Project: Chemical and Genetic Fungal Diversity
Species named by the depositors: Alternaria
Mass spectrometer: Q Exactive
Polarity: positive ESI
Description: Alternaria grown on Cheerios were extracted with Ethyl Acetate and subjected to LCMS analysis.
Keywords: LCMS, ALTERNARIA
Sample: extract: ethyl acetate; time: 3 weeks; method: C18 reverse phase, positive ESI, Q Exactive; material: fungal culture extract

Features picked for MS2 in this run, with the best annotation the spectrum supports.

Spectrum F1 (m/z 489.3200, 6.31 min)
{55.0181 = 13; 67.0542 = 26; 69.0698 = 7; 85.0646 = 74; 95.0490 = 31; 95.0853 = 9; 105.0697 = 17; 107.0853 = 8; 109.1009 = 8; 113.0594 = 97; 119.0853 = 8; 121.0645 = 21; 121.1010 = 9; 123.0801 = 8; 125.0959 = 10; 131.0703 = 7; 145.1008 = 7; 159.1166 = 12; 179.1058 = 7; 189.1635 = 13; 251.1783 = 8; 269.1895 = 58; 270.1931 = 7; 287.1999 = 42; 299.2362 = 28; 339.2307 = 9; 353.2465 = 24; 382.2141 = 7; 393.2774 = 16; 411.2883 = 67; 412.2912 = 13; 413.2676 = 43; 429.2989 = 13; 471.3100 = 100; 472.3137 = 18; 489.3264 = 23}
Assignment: Composition C29H45O6+; not identified further.
Annotated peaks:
471.3100 C29H43O5+
429.2989 C27H41O4+
413.2676 C26H37O4+
411.2883 C27H39O3+
393.2774 C27H37O2+
353.2465 C24H33O2+
339.2307 C23H31O2+
299.2362 C21H31O+
287.1999 C19H27O2+
269.1895 C19H25O+
251.1783 C19H23+
189.1635 C14H21+
179.1058 C11H15O2+
159.1166 C12H15+
145.1008 C11H13+
131.0703 C6H11O3+
125.0959 C8H13O+
123.0801 C8H11O+
121.1010 C9H13+
121.0645 C8H9O+
119.0853 C9H11+
113.0594 C6H9O2+
109.1009 C8H13+
107.0853 C8H11+
105.0697 C8H9+
95.0853 C7H11+
95.0490 C6H7O+
85.0646 C5H9O+
69.0698 C5H9+
67.0542 C5H7+
55.0181 C3H3O+

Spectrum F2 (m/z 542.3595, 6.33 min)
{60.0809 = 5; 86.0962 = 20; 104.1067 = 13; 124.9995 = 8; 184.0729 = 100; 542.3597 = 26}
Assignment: Composition C29H53NO6P+; not identified further.
Annotated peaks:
542.3597 C29H53NO6P+ precursor
184.0729 C5H15NO4P+
124.9995 C2H6O4P+
104.1067 C5H14NO+
86.0962 C5H12N+
60.0809 C3H10N+
Structure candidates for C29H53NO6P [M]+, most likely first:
0.10 CCCCCC=CCC=CCC=CCC=CCCCC(=O)OC(CC)COP(=O)(O)OCC[N+](C)(C)C
0.04 CC(CCC(=O)O)C1CCC2C3CCC4CC(OP(=O)(O)OCC[N+](C)(C)C)CCC4(C)C3CCC12C
0.86 other

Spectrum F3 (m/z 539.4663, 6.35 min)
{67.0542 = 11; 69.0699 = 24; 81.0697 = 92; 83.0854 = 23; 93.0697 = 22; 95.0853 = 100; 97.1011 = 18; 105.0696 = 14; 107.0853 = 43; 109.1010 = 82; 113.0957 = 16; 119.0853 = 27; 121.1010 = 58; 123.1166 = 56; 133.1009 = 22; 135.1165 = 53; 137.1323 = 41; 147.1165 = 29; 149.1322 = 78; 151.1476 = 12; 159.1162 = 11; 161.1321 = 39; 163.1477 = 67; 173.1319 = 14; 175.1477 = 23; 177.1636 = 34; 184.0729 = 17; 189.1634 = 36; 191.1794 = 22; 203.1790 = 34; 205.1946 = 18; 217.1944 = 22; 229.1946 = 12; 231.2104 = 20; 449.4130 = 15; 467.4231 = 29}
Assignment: Ion formula probably C33H63O5+. This ion alone may not settle the call.
Annotated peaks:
467.4231 C33H55O+
449.4130 C33H53+
231.2104 C17H27+
229.1946 C17H25+
217.1944 C16H25+
205.1946 C15H25+
203.1790 C15H23+
191.1794 C14H23+
189.1634 C14H21+
184.0729 C9H12O4+•
177.1636 C13H21+
175.1477 C13H19+
173.1319 C13H17+
163.1477 C12H19+
161.1321 C12H17+
159.1162 C12H15+
151.1476 C11H19+
149.1322 C11H17+
147.1165 C11H15+
137.1323 C10H17+
135.1165 C10H15+
133.1009 C10H13+
123.1166 C9H15+
121.1010 C9H13+
119.0853 C9H11+
113.0957 C7H13O+
109.1010 C8H13+
107.0853 C8H11+
105.0696 C8H9+
97.1011 C7H13+
95.0853 C7H11+
93.0697 C7H9+
83.0854 C6H11+
81.0697 C6H9+
69.0699 C5H9+
67.0542 C5H7+

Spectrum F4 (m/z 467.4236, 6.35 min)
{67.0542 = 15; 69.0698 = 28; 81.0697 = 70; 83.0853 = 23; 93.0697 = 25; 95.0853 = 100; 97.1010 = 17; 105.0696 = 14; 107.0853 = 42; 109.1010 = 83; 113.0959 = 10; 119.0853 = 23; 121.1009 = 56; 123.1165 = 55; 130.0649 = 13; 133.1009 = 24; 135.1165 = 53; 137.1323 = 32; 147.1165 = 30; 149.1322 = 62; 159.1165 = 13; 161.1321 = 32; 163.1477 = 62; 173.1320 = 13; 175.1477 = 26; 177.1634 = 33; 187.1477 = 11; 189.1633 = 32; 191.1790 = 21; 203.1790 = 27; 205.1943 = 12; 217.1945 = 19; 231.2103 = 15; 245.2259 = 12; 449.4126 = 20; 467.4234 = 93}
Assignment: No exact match. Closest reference: Protopanaxadiol, CC(C)=CCCC(C)(O)C1CCC2(C)C1C(O)CC1C3(C)CCC(O)C(C)(C)C3CCC12C ([M+H-2H2O]+ 425.3778), shifted by +42.0470 (+C3H6). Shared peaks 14, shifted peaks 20. That gives C33H55O+. The scaffold is a hypothesis. Co-elutes with F3, which gives this ion as a fragment: possibly formed in the source.
Annotated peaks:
467.4234 C33H55O+ precursor
245.2259 C18H29+
231.2103 C17H27+
217.1945 C16H25+
205.1943 C15H25+
203.1790 C15H23+
191.1790 C14H23+
189.1633 C14H21+
187.1477 C14H19+
177.1634 C13H21+
175.1477 C13H19+
173.1320 C13H17+
163.1477 C12H19+
161.1321 C12H17+
159.1165 C12H15+
149.1322 C11H17+
147.1165 C11H15+
137.1323 C10H17+
135.1165 C10H15+
133.1009 C10H13+
123.1165 C9H15+
121.1009 C9H13+
119.0853 C9H11+
109.1010 C8H13+
107.0853 C8H11+
105.0696 C8H9+
97.1010 C7H13+
95.0853 C7H11+
93.0697 C7H9+
83.0853 C6H11+
81.0697 C6H9+
69.0698 C5H9+
67.0542 C5H7+

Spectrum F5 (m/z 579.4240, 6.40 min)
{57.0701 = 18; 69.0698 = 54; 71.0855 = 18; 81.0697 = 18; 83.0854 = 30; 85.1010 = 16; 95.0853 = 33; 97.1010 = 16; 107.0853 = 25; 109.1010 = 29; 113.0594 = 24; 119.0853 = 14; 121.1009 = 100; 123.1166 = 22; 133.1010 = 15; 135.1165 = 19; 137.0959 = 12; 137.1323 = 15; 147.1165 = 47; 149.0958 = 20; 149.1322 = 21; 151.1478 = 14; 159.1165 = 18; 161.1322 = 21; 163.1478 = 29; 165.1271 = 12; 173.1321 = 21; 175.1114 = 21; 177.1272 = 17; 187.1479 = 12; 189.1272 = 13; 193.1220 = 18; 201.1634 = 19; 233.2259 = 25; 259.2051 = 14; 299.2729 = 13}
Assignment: Ion C34H59O7+, likely [M+H]+ of C34H58O7; structure open.
Annotated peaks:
299.2729 C22H35+
259.2051 C18H27O+
233.2259 C17H29+
201.1634 C15H21+
193.1220 C12H17O2+
189.1272 C13H17O+
187.1479 C14H19+
177.1272 C12H17O+
175.1114 C12H15O+
173.1321 C13H17+
165.1271 C11H17O+
163.1478 C12H19+
161.1322 C12H17+
159.1165 C12H15+
151.1478 C11H19+
149.1322 C11H17+
149.0958 C10H13O+
147.1165 C11H15+
137.1323 C10H17+
137.0959 C9H13O+
135.1165 C10H15+
133.1010 C10H13+
123.1166 C9H15+
121.1009 C9H13+
119.0853 C9H11+
113.0594 C6H9O2+
109.1010 C8H13+
107.0853 C8H11+
97.1010 C7H13+
95.0853 C7H11+
85.1010 C6H13+
83.0854 C6H11+
81.0697 C6H9+
71.0855 C5H11+
69.0698 C5H9+
57.0701 C4H9+

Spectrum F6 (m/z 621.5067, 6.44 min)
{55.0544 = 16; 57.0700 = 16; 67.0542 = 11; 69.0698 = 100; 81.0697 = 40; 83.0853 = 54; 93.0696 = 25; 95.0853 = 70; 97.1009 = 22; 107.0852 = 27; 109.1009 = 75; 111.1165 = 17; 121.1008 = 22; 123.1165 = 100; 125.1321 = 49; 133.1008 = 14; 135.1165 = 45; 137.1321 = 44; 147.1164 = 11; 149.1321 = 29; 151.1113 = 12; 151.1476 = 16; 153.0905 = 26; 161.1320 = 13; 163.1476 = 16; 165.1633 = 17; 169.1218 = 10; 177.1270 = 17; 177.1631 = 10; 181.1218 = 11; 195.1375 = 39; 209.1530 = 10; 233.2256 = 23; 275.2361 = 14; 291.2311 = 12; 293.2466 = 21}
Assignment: Ion formula probably C38H69O6+.
Annotated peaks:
293.2466 C19H33O2+
291.2311 C19H31O2+
275.2361 C19H31O+
233.2256 C17H29+
209.1530 C13H21O2+
195.1375 C12H19O2+
181.1218 C11H17O2+
177.1631 C13H21+
177.1270 C12H17O+
169.1218 C10H17O2+
165.1633 C12H21+
163.1476 C12H19+
161.1320 C12H17+
153.0905 C9H13O2+
151.1476 C11H19+
151.1113 C10H15O+
149.1321 C11H17+
147.1164 C11H15+
137.1321 C10H17+
135.1165 C10H15+
133.1008 C10H13+
125.1321 C9H17+
123.1165 C9H15+
121.1008 C9H13+
111.1165 C8H15+
109.1009 C8H13+
107.0852 C8H11+
97.1009 C7H13+
95.0853 C7H11+
93.0696 C7H9+
83.0853 C6H11+
81.0697 C6H9+
69.0698 C5H9+
67.0542 C5H7+
57.0700 C4H9+
55.0544 C4H7+

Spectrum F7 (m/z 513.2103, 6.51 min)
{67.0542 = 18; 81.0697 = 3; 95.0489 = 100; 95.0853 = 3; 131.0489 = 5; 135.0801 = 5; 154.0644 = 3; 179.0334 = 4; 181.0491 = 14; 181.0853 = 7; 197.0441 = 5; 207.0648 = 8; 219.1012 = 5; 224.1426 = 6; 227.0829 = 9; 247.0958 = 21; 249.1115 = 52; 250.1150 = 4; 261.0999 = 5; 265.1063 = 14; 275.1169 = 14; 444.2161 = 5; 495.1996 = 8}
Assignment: Composition C28H33O9+; not identified further.
Annotated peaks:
495.1996 C28H31O8+
265.1063 C14H17O5+
249.1115 C14H17O4+
247.0958 C14H15O4+
219.1012 C13H15O3+
207.0648 C11H11O4+
197.0441 C9H9O5+
181.0853 C10H13O3+
181.0491 C9H9O4+
135.0801 C9H11O+
131.0489 C9H7O+
95.0489 C6H7O+
67.0542 C5H7+
Structure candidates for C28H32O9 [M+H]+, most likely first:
0.30 Bisvertinolone, CC=CC=CC(=O)C1=C(O)C2(C)C3C(C(=O)C=CC=CC)=C(O)C(C)=C(O)C3(C)OC2(O)C(C)(O)C1=O
0.70 other

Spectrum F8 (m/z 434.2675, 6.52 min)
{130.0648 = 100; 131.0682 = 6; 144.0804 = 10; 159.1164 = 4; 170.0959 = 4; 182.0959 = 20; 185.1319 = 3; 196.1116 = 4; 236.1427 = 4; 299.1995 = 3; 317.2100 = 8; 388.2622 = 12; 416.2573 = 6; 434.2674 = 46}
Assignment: Composition C28H36NO3+; not identified further.
Annotated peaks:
434.2674 C28H36NO3+ precursor
416.2573 C28H34NO2+
388.2622 C27H34NO+
317.2100 C20H29O3+
236.1427 C17H18N+
196.1116 C14H14N+
182.0959 C13H12N+
170.0959 C12H12N+
159.1164 C12H15+
144.0804 C10H10N+
130.0648 C9H8N+

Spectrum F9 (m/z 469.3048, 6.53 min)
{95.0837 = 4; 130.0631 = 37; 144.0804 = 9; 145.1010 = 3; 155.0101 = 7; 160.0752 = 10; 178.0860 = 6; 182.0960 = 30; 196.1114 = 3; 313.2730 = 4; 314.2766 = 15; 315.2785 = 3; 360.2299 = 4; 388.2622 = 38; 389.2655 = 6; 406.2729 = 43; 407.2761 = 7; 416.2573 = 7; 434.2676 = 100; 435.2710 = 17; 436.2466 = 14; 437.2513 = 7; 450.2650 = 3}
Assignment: Composition C28H41N2O4+; not identified further.
Annotated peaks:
434.2676 C28H36NO3+
416.2573 C28H34NO2+
406.2729 C27H36NO2+
388.2622 C27H34NO+
182.0960 C13H12N+
178.0860 C10H12NO2+
160.0752 C10H10NO+
144.0804 C10H10N+

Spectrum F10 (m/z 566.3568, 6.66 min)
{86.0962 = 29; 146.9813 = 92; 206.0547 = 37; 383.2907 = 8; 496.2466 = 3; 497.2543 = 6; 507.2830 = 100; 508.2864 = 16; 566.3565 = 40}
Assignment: Composition C29H54NNaO6P+; not identified further. This ion alone may not settle the call.
Annotated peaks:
566.3565 C29H54NNaO6P+ precursor
507.2830 C26H45NaO6P+
206.0547 C5H14NNaO4P+
146.9813 C2H5NaO4P+
86.0962 C5H12N+

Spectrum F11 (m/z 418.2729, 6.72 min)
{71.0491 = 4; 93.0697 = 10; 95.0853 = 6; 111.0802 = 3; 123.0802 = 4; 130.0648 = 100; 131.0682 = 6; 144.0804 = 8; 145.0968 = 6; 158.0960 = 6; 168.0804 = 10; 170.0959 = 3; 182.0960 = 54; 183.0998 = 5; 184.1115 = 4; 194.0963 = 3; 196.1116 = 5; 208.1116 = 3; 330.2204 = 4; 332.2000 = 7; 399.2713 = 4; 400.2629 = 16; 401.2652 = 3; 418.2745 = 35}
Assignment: Composition C28H36NO2+; not identified further.
Annotated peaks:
418.2745 C28H36NO2+ precursor
400.2629 C28H34NO+
332.2000 C23H26NO+
330.2204 C24H28N+
196.1116 C14H14N+
182.0960 C13H12N+
168.0804 C12H10N+
158.0960 C11H12N+
144.0804 C10H10N+
130.0648 C9H8N+
95.0853 C7H11+
93.0697 C7H9+

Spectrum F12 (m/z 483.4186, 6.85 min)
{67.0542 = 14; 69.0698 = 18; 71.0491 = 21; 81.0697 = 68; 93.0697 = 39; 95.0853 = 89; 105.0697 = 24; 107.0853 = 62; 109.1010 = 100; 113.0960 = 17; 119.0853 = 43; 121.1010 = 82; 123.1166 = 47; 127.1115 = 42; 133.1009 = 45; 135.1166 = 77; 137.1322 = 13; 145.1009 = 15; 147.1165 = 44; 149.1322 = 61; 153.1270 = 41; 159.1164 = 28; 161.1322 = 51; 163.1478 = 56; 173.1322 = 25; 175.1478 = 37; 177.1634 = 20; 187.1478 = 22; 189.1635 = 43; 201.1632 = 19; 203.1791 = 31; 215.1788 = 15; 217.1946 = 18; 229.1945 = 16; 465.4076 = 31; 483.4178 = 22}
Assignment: Composition C33H55O2+; not identified further.
Annotated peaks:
483.4178 C33H55O2+ precursor
465.4076 C33H53O+
229.1945 C17H25+
217.1946 C16H25+
215.1788 C16H23+
203.1791 C15H23+
201.1632 C15H21+
189.1635 C14H21+
187.1478 C14H19+
177.1634 C13H21+
175.1478 C13H19+
173.1322 C13H17+
163.1478 C12H19+
161.1322 C12H17+
159.1164 C12H15+
153.1270 C10H17O+
149.1322 C11H17+
147.1165 C11H15+
145.1009 C11H13+
137.1322 C10H17+
135.1166 C10H15+
133.1009 C10H13+
127.1115 C8H15O+
123.1166 C9H15+
121.1010 C9H13+
119.0853 C9H11+
113.0960 C7H13O+
109.1010 C8H13+
107.0853 C8H11+
105.0697 C8H9+
95.0853 C7H11+
93.0697 C7H9+
81.0697 C6H9+
71.0491 C4H7O+
69.0698 C5H9+
67.0542 C5H7+

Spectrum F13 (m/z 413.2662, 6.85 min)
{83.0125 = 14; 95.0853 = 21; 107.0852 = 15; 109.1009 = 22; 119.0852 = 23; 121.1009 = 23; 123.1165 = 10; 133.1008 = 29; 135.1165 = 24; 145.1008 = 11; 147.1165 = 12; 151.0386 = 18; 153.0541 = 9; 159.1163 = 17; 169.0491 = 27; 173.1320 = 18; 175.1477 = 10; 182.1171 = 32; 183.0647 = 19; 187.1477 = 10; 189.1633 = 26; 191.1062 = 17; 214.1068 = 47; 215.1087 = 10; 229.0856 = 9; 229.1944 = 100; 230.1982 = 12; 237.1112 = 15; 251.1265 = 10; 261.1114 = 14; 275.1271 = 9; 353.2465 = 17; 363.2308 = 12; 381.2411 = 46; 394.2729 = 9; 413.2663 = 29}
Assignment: Composition C26H37O4+; not identified further.
Annotated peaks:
413.2663 C26H37O4+ precursor
381.2411 C25H33O3+
363.2308 C25H31O2+
353.2465 C24H33O2+
275.1271 C16H19O4+
261.1114 C15H17O4+
251.1265 C14H19O4+
237.1112 C13H17O4+
229.1944 C17H25+
229.0856 C14H13O3+
191.1062 C12H15O2+
189.1633 C14H21+
187.1477 C14H19+
183.0647 C9H11O4+
175.1477 C13H19+
173.1320 C13H17+
169.0491 C8H9O4+
159.1163 C12H15+
153.0541 C8H9O3+
151.0386 C8H7O3+
147.1165 C11H15+
145.1008 C11H13+
135.1165 C10H15+
133.1008 C10H13+
123.1165 C9H15+
121.1009 C9H13+
119.0852 C9H11+
109.1009 C8H13+
107.0852 C8H11+
95.0853 C7H11+
83.0125 C4H3O2+

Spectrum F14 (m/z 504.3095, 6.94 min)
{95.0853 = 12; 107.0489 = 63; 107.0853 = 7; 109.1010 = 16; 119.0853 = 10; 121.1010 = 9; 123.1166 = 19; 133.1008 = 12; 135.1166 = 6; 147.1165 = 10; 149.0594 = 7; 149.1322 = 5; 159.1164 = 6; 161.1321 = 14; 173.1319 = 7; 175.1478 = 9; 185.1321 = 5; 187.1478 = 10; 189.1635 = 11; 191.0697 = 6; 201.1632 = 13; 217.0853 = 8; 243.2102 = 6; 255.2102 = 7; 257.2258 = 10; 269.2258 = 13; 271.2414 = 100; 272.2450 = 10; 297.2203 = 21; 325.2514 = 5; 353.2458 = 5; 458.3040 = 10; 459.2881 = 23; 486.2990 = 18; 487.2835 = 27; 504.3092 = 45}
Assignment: Composition C32H42NO4+; not identified further.
Annotated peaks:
504.3092 C32H42NO4+ precursor
487.2835 C32H39O4+
486.2990 C32H40NO3+
459.2881 C31H39O3+
458.3040 C31H40NO2+
353.2458 C24H33O2+
325.2514 C23H33O+
297.2203 C21H29O+
271.2414 C20H31+
269.2258 C20H29+
257.2258 C19H29+
255.2102 C19H27+
243.2102 C18H27+
217.0853 C13H13O3+
201.1632 C15H21+
191.0697 C11H11O3+
189.1635 C14H21+
187.1478 C14H19+
185.1321 C14H17+
175.1478 C13H19+
173.1319 C13H17+
161.1321 C12H17+
159.1164 C12H15+
149.1322 C11H17+
149.0594 C9H9O2+
147.1165 C11H15+
135.1166 C10H15+
133.1008 C10H13+
123.1166 C9H15+
121.1010 C9H13+
119.0853 C9H11+
109.1010 C8H13+
107.0853 C8H11+
107.0489 C7H7O+
95.0853 C7H11+

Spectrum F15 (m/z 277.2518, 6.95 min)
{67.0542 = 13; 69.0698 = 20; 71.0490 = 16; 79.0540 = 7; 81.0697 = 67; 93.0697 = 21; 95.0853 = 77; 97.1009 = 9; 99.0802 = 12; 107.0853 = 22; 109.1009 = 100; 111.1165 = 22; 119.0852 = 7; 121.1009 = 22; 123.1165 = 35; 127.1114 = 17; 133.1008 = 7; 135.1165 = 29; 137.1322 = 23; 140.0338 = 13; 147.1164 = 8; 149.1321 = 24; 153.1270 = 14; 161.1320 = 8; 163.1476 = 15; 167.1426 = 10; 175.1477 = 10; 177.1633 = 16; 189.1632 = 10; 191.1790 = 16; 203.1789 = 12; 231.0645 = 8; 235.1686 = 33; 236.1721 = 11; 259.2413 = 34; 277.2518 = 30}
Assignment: Composition C19H33O+; not identified further.
Annotated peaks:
277.2518 C19H33O+ precursor
259.2413 C19H31+
203.1789 C15H23+
191.1790 C14H23+
189.1632 C14H21+
177.1633 C13H21+
175.1477 C13H19+
167.1426 C11H19O+
163.1476 C12H19+
161.1320 C12H17+
153.1270 C10H17O+
149.1321 C11H17+
147.1164 C11H15+
137.1322 C10H17+
135.1165 C10H15+
133.1008 C10H13+
127.1114 C8H15O+
123.1165 C9H15+
121.1009 C9H13+
119.0852 C9H11+
111.1165 C8H15+
109.1009 C8H13+
107.0853 C8H11+
99.0802 C6H11O+
97.1009 C7H13+
95.0853 C7H11+
93.0697 C7H9+
81.0697 C6H9+
79.0540 C6H7+
71.0490 C4H7O+
69.0698 C5H9+
67.0542 C5H7+

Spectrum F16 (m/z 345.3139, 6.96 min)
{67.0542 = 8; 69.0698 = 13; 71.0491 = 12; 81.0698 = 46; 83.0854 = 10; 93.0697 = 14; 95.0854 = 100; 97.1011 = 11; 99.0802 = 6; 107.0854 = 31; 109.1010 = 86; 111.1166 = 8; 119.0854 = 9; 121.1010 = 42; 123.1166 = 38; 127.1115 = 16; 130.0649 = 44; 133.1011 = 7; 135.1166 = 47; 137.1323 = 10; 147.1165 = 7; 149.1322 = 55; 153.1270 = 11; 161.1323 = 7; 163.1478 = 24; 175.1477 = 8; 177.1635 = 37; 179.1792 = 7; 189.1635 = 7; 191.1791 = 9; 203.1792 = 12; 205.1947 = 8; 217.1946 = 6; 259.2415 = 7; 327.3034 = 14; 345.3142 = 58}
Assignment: Composition C24H41O+; not identified further.
Annotated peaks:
345.3142 C24H41O+ precursor
327.3034 C24H39+
259.2415 C19H31+
217.1946 C16H25+
205.1947 C15H25+
203.1792 C15H23+
191.1791 C14H23+
189.1635 C14H21+
179.1792 C13H23+
177.1635 C13H21+
175.1477 C13H19+
163.1478 C12H19+
161.1323 C12H17+
153.1270 C10H17O+
149.1322 C11H17+
147.1165 C11H15+
137.1323 C10H17+
135.1166 C10H15+
133.1011 C10H13+
127.1115 C8H15O+
123.1166 C9H15+
121.1010 C9H13+
119.0854 C9H11+
111.1166 C8H15+
109.1010 C8H13+
107.0854 C8H11+
99.0802 C6H11O+
97.1011 C7H13+
95.0854 C7H11+
93.0697 C7H9+
83.0854 C6H11+
81.0698 C6H9+
71.0491 C4H7O+
69.0698 C5H9+
67.0542 C5H7+

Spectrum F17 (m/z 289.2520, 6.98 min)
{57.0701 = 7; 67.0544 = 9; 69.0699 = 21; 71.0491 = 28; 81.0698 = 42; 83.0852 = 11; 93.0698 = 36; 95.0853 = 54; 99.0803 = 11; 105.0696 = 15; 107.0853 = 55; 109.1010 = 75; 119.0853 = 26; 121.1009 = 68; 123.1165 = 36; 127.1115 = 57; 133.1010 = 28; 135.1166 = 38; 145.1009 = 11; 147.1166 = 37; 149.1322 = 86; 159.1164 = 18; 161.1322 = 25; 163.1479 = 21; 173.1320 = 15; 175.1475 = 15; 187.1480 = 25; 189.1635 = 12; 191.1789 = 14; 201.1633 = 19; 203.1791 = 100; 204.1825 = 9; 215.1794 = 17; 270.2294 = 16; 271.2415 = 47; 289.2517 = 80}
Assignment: Composition C20H33O+; not identified further.
Annotated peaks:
289.2517 C20H33O+ precursor
271.2415 C20H31+
215.1794 C16H23+
203.1791 C15H23+
201.1633 C15H21+
191.1789 C14H23+
189.1635 C14H21+
187.1480 C14H19+
175.1475 C13H19+
173.1320 C13H17+
163.1479 C12H19+
161.1322 C12H17+
159.1164 C12H15+
149.1322 C11H17+
147.1166 C11H15+
145.1009 C11H13+
135.1166 C10H15+
133.1010 C10H13+
127.1115 C8H15O+
123.1165 C9H15+
121.1009 C9H13+
119.0853 C9H11+
109.1010 C8H13+
107.0853 C8H11+
105.0696 C8H9+
99.0803 C6H11O+
95.0853 C7H11+
93.0698 C7H9+
83.0852 C6H11+
81.0698 C6H9+
71.0491 C4H7O+
69.0699 C5H9+
67.0544 C5H7+
57.0701 C4H9+

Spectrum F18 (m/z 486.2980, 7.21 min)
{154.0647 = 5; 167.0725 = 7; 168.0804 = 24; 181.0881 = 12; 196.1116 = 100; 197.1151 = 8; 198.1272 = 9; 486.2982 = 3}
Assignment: Composition C32H40NO3+; not identified further.
Annotated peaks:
486.2982 C32H40NO3+ precursor
198.1272 C14H16N+
196.1116 C14H14N+
181.0881 C13H11N+•
168.0804 C12H10N+
154.0647 C11H8N+
